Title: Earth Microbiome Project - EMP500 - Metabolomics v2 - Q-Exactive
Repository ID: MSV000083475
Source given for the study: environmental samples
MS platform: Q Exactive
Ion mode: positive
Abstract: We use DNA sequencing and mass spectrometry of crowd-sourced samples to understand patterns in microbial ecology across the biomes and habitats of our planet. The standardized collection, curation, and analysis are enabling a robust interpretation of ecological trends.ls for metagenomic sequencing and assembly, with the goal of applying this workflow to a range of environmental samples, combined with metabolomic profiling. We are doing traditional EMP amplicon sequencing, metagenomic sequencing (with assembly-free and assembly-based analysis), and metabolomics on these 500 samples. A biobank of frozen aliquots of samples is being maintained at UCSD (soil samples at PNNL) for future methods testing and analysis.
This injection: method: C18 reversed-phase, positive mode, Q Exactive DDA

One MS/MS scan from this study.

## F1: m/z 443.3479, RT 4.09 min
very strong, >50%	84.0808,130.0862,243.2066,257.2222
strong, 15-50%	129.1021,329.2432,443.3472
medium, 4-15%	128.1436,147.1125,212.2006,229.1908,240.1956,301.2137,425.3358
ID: Likely formula C24H46N2O5 ([M+H]+, ion C24H47N2O5+).
Peak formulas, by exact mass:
  m/z 84.0808 C5H10N+
  m/z 128.1436 C8H18N+
  m/z 129.1021 C6H13N2O+
  m/z 130.0862 C6H12NO2+
  m/z 147.1125 C6H15N2O2+
  m/z 212.2006 C13H26NO+
  m/z 229.1908 C12H25N2O2+
  m/z 240.1956 C14H26NO2+
  m/z 243.2066 C13H27N2O2+
  m/z 257.2222 C14H29N2O2+
  m/z 329.2432 C17H33N2O4+
  m/z 425.3358 C24H45N2O4+ (loss of H2O)
  m/z 443.3472 C24H47N2O5+ precursor
